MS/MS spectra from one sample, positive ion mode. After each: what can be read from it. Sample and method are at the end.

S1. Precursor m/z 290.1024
56.9773;36 172.1126;40 [C12H14N+ loss of C3H2O5] 200.1069;190 [C13H14NO+ loss of C2H2O4] 224.0704;58 [C14H10NO2+ loss of CH6O3] 228.1026;198 [C14H14NO2+ loss of CH2O3] 244.0962;100 272.0921;1000 [C15H14NO4+ loss of H2O] 290.1023;994 [precursor]
Result: Ion formula C15H16NO5+; adduct and structure open. Retention 6.6 min.

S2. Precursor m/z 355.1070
73.0474;97 91.0578;167 [C4H11S+] 200.0816;118 [C11H10N3O+ loss of C3H9NO4S] 229.0720;83 [C11H9N4O2+ loss of C3H10O3S] 243.0873;301 244.0954;246 [C12H12N4O2+•] 257.1031;235 [C13H13N4O2+ loss of CH6O3S] 259.1188;912 [C13H15N4O2+ loss of CH4O3S] 285.0094;129 305.0700;1000 [C13H13N4O3S+ loss of CH6O2]
Result: C14H19N4O5S+; most likely C14H18N4O5S as [M+H]+. No structure assigned. Retention 6.4 min.

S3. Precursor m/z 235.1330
57.0706;1000 [C4H9+ loss of C10H10O3] 151.0759;61 [C9H11O2+ loss of C5H8O] 161.0591;122 179.0699;472 [C10H11O3+ loss of C4H8] 179.1063;125 [C11H15O2+ loss of C3H4O] 189.1270;62 217.1211;89 224.0582;66 224.0791;59 235.1329;398 [precursor]
Result: C14H19O3+; most likely C14H18O3 as [M+H]+. No structure assigned. Retention 8.8 min.
Possible structures for C14H18O3 [M+H]+ (probability): 7-tert-butyl-5,8-dihydroxy-3,4-dihydro-2H-naphthalen-1-one, CC(C)(C)c1cc(O)c2c(c1O)C(=O)CCC2, p=0.09; 1-(3-acetyl-5-tert-butyl-2-hydroxyphenyl)ethanone, CC(=O)c1cc(C(C)(C)C)cc(C(C)=O)c1O, p=0.04; CC(C)(C)c1cc(C(=O)O)c(O)c2c1CCC2, p=0.04; other, p=0.83

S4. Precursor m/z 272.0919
160.1120;71 172.1120;167 [C12H14N+ loss of C3O4] 188.1071;253 [C12H14NO+ loss of C3O3] 200.1070;650 [C13H14NO+ loss of C2O3] 202.0863;84 [C12H12NO2+ loss of C3H2O2] 204.1019;81 216.1024;102 [C13H14NO2+ loss of C2O2] 228.1019;485 [C14H14NO2+ loss of CO2] 244.0968;214 [C14H14NO3+ loss of CO] 272.0917;1000 [precursor]
Result: Ion formula C15H14NO4+; adduct and structure open. Retention 6.6 min.

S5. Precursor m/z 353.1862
74.0966;14 148.1292;12 150.8141;14 224.0777;33 268.0968;1000 [C16H14NO3+ loss of C5H11N] 286.1078;158 335.1074;22
Result: C21H25N2O3+; most likely C21H24N2O3 as [M+H]+. No structure assigned. Retention 9.0 min.
Possible structures for C21H24N2O3 [M+H]+ (probability): O=C(c1cc2cc3c4c(c2oc1=O)CCCN4CCC3)N1CCCCC1, p=0.40; other, p=0.60

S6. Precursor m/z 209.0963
91.0548;55 [C7H7+ loss of C8H6O] 103.0546;800 [C8H7+ loss of C7H6O] 117.9598;44 131.0493;1000 [C9H7O+ loss of C6H6] 135.9698;16 179.0862;19 181.1013;39 191.0860;49 [C15H11+ loss of H2O] 194.0728;29 209.0962;676 [precursor]
Result: C15H13O+; most likely C15H12O as [M+H]+. No structure assigned. Retention 9.7 min.
Possible structures for C15H12O [M+H]+ (probability): Chalcone, O=C(C=Cc1ccccc1)c1ccccc1, p=0.09; 3,3-diphenylprop-1-en-1-one, O=C=CC(c1ccccc1)c1ccccc1, p=0.08; other, p=0.83

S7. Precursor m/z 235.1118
57.0706;48 91.0546;64 [C7H7+ loss of C10H8O] 95.0860;26 179.1062;97 193.1015;42 [C15H13+ loss of C2H2O] 202.0776;125 [C16H10+•] 217.0771;25 217.1013;1000 [C17H13+ loss of H2O] 224.0899;25 235.1118;391 [precursor]
Result: Ion formula C17H15O+; adduct and structure open. Retention 9.8 min.

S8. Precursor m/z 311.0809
55.9349;156 92.0498;98 [C6H6N+] 108.0448;498 [C6H6NO+] 155.0688;85 156.0115;832 [C6H6NO2S+ loss of C6H9N3O2] 156.0767;1000 [C6H10N3O2+ loss of C6H5NO2S] 218.0228;118 [C6H8N3O4S+ loss of C6H7N] 218.8521;161 245.1043;198 [C12H13N4O2+ loss of H2O2S] 311.0808;789 [precursor]
Result: Formula C12H14N4O4S, ion [M+H]+. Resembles Sulfadimethoxine (COc1cc(NS(=O)(=O)c2ccc(N)cc2)nc(OC)n1) but not peak for peak; possibly an isomer. Alternative with the same formula: Sulfadoxine (COc1ncnc(NS(=O)(=O)c2ccc(N)cc2)c1OC). Compound class: Benzenoids > Benzene and substituted derivatives. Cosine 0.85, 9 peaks. Retention 6.4 min.

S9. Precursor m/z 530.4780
57.0704;117 [C4H9+] 74.0970;1000 112.1145;32 210.8596;36 300.6901;39 303.3427;60
Result: Ion formula C31H64NO5+; adduct and structure open. Retention 11.7 min.

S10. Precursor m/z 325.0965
68.0501;66 [C4H6N+] 92.0500;98 [C6H6N+] 108.0447;351 [C6H6NO+] 142.0612;415 [C5H8N3O2+ loss of C8H9NO2S] 156.0114;1000 [C6H6NO2S+ loss of C7H11N3O2] 170.0925;242 [C7H12N3O2+ loss of C6H5NO2S] 217.7452;39 231.0877;64 297.0652;179 325.0965;400 [precursor]
Result: Level 3: related to the [M+H]+ ion of sulfacytine, CCn1ccc(NS(=O)(=O)c2ccc(N)cc2)nc1=O, with +CH2O (+30.0106 Da). So [M+H]+ of C13H16N4O4S. Treat the relationship as a lead only. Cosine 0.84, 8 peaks. Retention 6.4 min.

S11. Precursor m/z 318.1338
163.0991;22 172.1125;31 188.1067;24 200.1069;161 [C13H14NO+ loss of C4H6O4] 202.0862;22 228.1016;151 244.0964;67 272.0918;1000 [C15H14NO4+ loss of C2H6O] 290.1023;878 [C15H16NO5+ loss of C2H4] 318.1350;79 [precursor]
Result: C17H20NO5+; most likely C17H19NO5 as [M+H]+. No structure assigned. Retention 6.6 min.

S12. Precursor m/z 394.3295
57.0704;28 [C4H9+] 74.0971;148 [C4H12N+] 144.0374;23 287.8157;24 394.3288;1000 [precursor]
Result: Ion formula C22H45NNaO3+; adduct and structure open. Another ion of the same compound would help confirm this. Retention 10.0 min.

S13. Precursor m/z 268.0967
67.0220;10 67.0266;5 184.1120;65 [C13H14N+ loss of C3O3] 212.1069;184 [C14H14NO+ loss of C2O2] 240.1018;14 [C15H14NO2+ loss of CO] 268.0966;1000 [precursor]
Result: Ion formula C16H14NO3+; adduct and structure open. Class: Coumarins and derivatives. Retention 8.2 min.
Possible structures (probability): Coumarin 343, O=C(O)c1cc2cc3c4c(c2oc1=O)CCCN4CCC3 as [M+H-H2O]+, p=0.30; Cc1cc(=O)oc2c1c(=O)n1c3c(cccc23)CCC1 as [M+H]+, p=0.04; other, p=0.66

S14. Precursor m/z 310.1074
63.0393;55 74.0971;95 210.0913;68 [C14H12NO+ loss of C4H4O3] 223.7666;83 238.0870;537 [C15H12NO2+ loss of C3H4O2] 282.0761;599 [C16H12NO4+ loss of C2H4] 310.1075;1000 [precursor]
Result: Ion formula C18H16NO4+; adduct and structure open. Retention 7.1 min.

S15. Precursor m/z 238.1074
55.9352;15 150.0544;22 178.0498;125 [C9H8NO3+ loss of C3H8O] 192.0650;18 210.0761;1000 [C10H12NO4+ loss of C2H4] 214.9228;13 217.9242;32 217.9508;48 238.1073;418 [precursor]
Result: Ion formula C12H16NO4+; adduct and structure open. Retention 6.9 min.
Possible structures for C12H15NO4 [M+H]+ (probability): 5-O-ethyl 3-O-methyl 2,6-dimethylpyridine-3,5-dicarboxylate, CCOC(=O)c1cc(C(=O)OC)c(C)nc1C, p=0.21; other, p=0.79

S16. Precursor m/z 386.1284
74.0970;175 [C4H12N+] 108.0445;78 [C6H6NO+] 156.0107;89 [C4H4N4OS+•] 217.7441;346 229.1085;840 [C12H13N4O+ loss of C6H7NO2S] 230.1168;393 [C12H14N4O+•] 231.1237;413 303.3346;65 320.1518;97 [C18H18N5O+ loss of H2O2S] 386.1281;1000 [precursor]
Result: C18H20N5O3S+; most likely C18H19N5O3S as [M+H]+. No structure assigned. Class: Benzene and substituted derivatives. Retention 7.3 min.
Possible structures for C18H19N5O3S [M+H]+ (probability): Nc1ccc(S(=O)(=O)Nc2nc3ccccc3nc2N2CCOCC2)cc1, p=0.11; other, p=0.89

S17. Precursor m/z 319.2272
81.0704;144 [C6H9+] 95.0860;149 [C7H11+] 109.1014;173 [C8H13+] 147.1169;128 [C11H15+ loss of C9H16O3] 149.0956;141 [C10H13O+ loss of C10H18O2] 165.1274;204 [C11H17O+ loss of C9H14O2] 191.1427;126 255.2111;313 [C19H27+ loss of CH2O2 + H2O] 273.2206;204 319.2265;1000 [precursor]
Result: C20H31O3+; most likely C20H30O3 as [M+H]+. No structure assigned. Class: Prenol lipids. Retention 10.0 min.

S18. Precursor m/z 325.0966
92.0498;82 [C6H6N+] 106.9690;66 108.0447;288 [C6H6NO+] 154.0610;180 [C6H8N3O2+ loss of C7H9NO2S] 156.0116;546 [C6H6NO2S+ loss of C7H11N3O2] 168.0763;425 [C7H10N3O2+ loss of C6H7NO2S] 169.0847;373 [C7H11N3O2+•] 170.0924;1000 [C7H12N3O2+ loss of C6H5NO2S] 224.0611;85 325.0966;782 [precursor]
Result: C13H17N4O4S+; most likely C13H16N4O4S as [M+H]+. No structure assigned. Class: Benzene and substituted derivatives. Retention 7.6 min.
Possible structures for C13H16N4O4S [M+H]+ (probability): COc1cc(N(C)S(=O)(=O)c2ccc(N)cc2)nc(OC)n1, p=0.24; COc1cc(OC)nc(N(C)S(=O)(=O)c2ccc(N)cc2)n1, p=0.06; other, p=0.70

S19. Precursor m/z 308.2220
57.0706;173 [C4H9+] 74.0971;1000 [C4H12N+] 179.0707;59 [C10H11O3+ loss of C8H19N] 201.8238;53 235.1326;302 268.9802;74 285.0086;136 303.3327;75
Result: Ion formula C18H30NO3+; adduct and structure open. Retention 8.8 min.

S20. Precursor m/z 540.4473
57.0706;48 [C4H9+] 74.0969;131 89.0602;1000 130.0868;34 133.0861;486 177.1120;108 217.0610;295 303.3344;68 327.2010;63
Result: C28H62NO8+; most likely C28H58O8 as [M+NH4]+. No structure assigned. Class: Organooxygen compounds. Retention 10.9 min.
Possible structures for C28H58O8 [M+NH4]+ (probability): CCCCCCCCCCCCCCOCCOCCOCCOCCOCCOCCOCCO, p=0.38; CCCCCCCCCCCCC(C)OCCOCCOCCOCCOCCOCCOCCO (in silico), p=0.08; other, p=0.54

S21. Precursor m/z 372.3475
57.0705;97 [C4H9+] 73.0473;262 74.0971;1000 [C4H12N+] 91.0580;430 224.0804;102 283.2612;87 286.0092;192
Result: Ion formula C22H46NO3+; adduct and structure open. Retention 9.6 min.

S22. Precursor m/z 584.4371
57.0706;336 [C4H9+] 71.0862;257 [C5H11+] 73.0290;1000 [C3H5O2+] 73.0653;71 [C4H9O+] 74.0969;124 85.1017;182 [C6H13+] 89.0603;708 [C4H9O2+] 133.0862;269 [C6H13O3+] 177.1116;76 303.3287;51
Result: C29H62NO10+; most likely C29H58O10 as [M+NH4]+. No structure assigned. Class: Carboxylic acids and derivatives. Retention 10.7 min.
Possible structures for C29H58O10 [M+NH4]+ (probability): CCCCCCCCCCCC1OCC(COCCOCCOCCOCCOCCOCCOCCO)O1, p=0.07; CCCCCCCCCCCCOCCOCCOCCOCCOCCOCCOCCOCCOC=O (in silico), p=0.06; CCCCCCCCCCOCCOCCOCCOCCOCCOCCOCCOCCC(=O)OCC, p=0.04; other, p=0.83

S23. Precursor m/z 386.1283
106.0655;90 [C7H8N+] 108.0447;96 [C6H6NO+] 156.0115;143 [C6H6NO2S+] 215.0926;63 [C11H11N4O+ loss of C7H9NO2S] 229.1085;860 [C12H13N4O+ loss of C6H7NO2S] 230.1164;346 [C12H14N4O+•] 231.1241;392 [C12H15N4O+ loss of C6H5NO2S] 293.0698;69 320.1505;89 386.1281;1000 [precursor]
Result: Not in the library, but it fragments like Sulfapyrazole (Cc1cc(NS(=O)(=O)c2ccc(N)cc2)n(-c2ccccc2)n1) offset by +57.0215 = +C2H3NO. That gives C18H19N5O3S ([M+H]+). The formula is firmer than the structure. Retention 8.6 min.

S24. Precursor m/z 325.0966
79.0548;68 [C6H7+] 82.0657;197 [C5H8N+] 106.0656;323 [C7H8N+] 107.0734;118 [C7H9N+•] 122.0603;953 [C7H8NO+] 156.0769;991 [C6H10N3O2+ loss of C7H7NO2S] 170.0271;1000 [C7H8NO2S+ loss of C6H9N3O2] 218.0235;158 [C6H8N3O4S+ loss of C7H9N] 259.1192;220 [C13H15N4O2+ loss of H2O2S] 325.0964;600 [precursor]
Result: C13H17N4O4S+; most likely C13H16N4O4S as [M+H]+. No structure assigned. Class: Benzene and substituted derivatives. Retention 6.8 min.
Possible structures for C13H16N4O4S [M+H]+ (probability): CNc1ccc(S(=O)(=O)Nc2cc(OC)nc(OC)n2)cc1 (in silico), p=0.15; other, p=0.85

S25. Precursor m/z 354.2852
55.0550;31 57.0705;46 [C4H9+] 59.0498;335 [C3H7O+] 83.0860;14 87.0446;136 [C4H7O2+] 89.0602;34 101.0965;73 [C6H13O+] 103.0757;1000 [C5H11O2+] 119.0708;49 [C5H11O3+] 163.1327;35
Result: C17H40NO6+; most likely C17H36O6 as [M+NH4]+. No structure assigned. Class: Organooxygen compounds. Retention 9.3 min.
Possible structures for C17H36O6 [M+NH4]+ (probability): CCCCOCCOCCOCOCCOCCOCCCC, p=0.42; other, p=0.58

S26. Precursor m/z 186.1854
55.9351;92 71.0862;202 [C5H11+ loss of C6H13NO] 105.9351;40 116.1073;734 [C6H14NO+ loss of C5H10] 123.9454;35 128.9508;41 146.9613;37 163.9408;58 181.9506;54 186.1854;1000 [precursor]
Result: C11H24NO+; most likely C11H23NO as [M+H]+. No structure assigned. Retention 9.2 min.
Possible structures for C11H23NO [M+H]+ (probability): 3-methyl-N-(2-methylbutyl)pentanamide, CCC(C)CNC(=O)CC(C)CC, p=0.16; CCC(C)CNC(=O)C(C)C(C)C (in silico), p=0.15; N-[(2S)-2-methylbutyl]hexanamide, CCCCCC(=O)NCC(C)CC, p=0.04; other, p=0.65

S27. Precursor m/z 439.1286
68.0501;83 [C4H6N+] 92.0498;94 [C6H6N+] 108.0447;437 [C6H6NO+] 156.0114;1000 [C6H6NO2S+] 168.0770;104 [C7H10N3O2+] 236.0665;94 238.0825;292 [C10H12N3O4+] 266.1134;520 [C12H16N3O4+ loss of C6H7NO3S] 284.1237;194 [C16H18N3S+ loss of C2H5NO7] 439.1307;78 [precursor]
Result: C18H23N4O7S+; most likely C18H22N4O7S as [M+H]+. No structure assigned. Class: Benzene and substituted derivatives. Retention 7.4 min.

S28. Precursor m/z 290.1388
89.9168;24 182.8198;25 216.0656;455 [C12H10NO3+ loss of C4H10O] 234.0762;89 [C12H12NO4+ loss of C4H8] 240.7750;26 244.0971;153 [C14H14NO3+ loss of C2H6O] 262.1072;316 [C14H16NO4+ loss of C2H4] 290.1387;1000 [precursor]
Result: C16H20NO4+; most likely C16H19NO4 as [M+H]+. No structure assigned. Retention 7.8 min.

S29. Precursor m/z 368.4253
57.0703;29 [C4H9+] 60.0813;113 [C3H10N+] 74.0969;152 [C4H12N+] 224.0826;47 368.4250;1000 [precursor]
Result: Ion formula C25H54N+; adduct and structure open. Class: Organonitrogen compounds. Retention 10.1 min.
Possible structures for C25H54N [M]+ (probability): docosyl(trimethyl)azanium, CCCCCCCCCCCCCCCCCCCCCC[N+](C)(C)C, p=0.14; other, p=0.86

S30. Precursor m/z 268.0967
67.0220;10 184.1121;63 [C13H14N+ loss of C3O3] 212.1069;211 [C14H14NO+ loss of C2O2] 240.1020;14 [C15H14NO2+ loss of CO] 268.0966;1000 [precursor]
Result: Ion formula C16H14NO3+; adduct and structure open. Class: Coumarins and derivatives. Retention 9.2 min.
Possible structures (probability): Coumarin 343, O=C(O)c1cc2cc3c4c(c2oc1=O)CCCN4CCC3 as [M+H-H2O]+, p=0.30; Cc1cc(=O)oc2c1c(=O)n1c3c(cccc23)CCC1 as [M+H]+, p=0.04; other, p=0.66

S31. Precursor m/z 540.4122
57.0706;341 [C4H9+] 71.0862;318 [C5H11+] 73.0290;1000 [C3H5O2+] 73.0651;60 [C4H9O+] 74.0969;282 75.1002;39 85.1016;176 [C6H13+] 89.0602;847 [C4H9O2+] 133.0861;222 [C6H13O3+] 222.2361;98
Result: Ion formula C27H58NO9+; adduct and structure open. Class: Carboxylic acids and derivatives. Retention 10.7 min.

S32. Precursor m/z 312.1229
78.0282;11 210.0914;29 [C14H12NO+ loss of C4H6O3] 212.0706;106 [C13H10NO2+ loss of C5H8O2] 212.1048;15 218.8931;8 238.0862;18 240.1018;303 [C15H14NO2+ loss of C3H4O2] 266.0812;221 [C16H12NO3+ loss of C2H6O] 284.0917;463 [C16H14NO4+ loss of C2H4] 312.1228;1000 [precursor]
Result: Ion formula C18H18NO4+; adduct and structure open. Retention 6.9 min.

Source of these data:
Mass spectrometer: Q Exactive
Preparation in this study: PPL solid-phase extraction of seawater DOM; stored at -80 C for two months; untargeted LC-MS/MS in positive mode on Q Exactive.
Study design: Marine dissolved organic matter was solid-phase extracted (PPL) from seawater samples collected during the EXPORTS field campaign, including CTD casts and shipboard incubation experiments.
Run details: method: LC-MS/MS positive mode, Q Exactive; run type: pooled QC
Study: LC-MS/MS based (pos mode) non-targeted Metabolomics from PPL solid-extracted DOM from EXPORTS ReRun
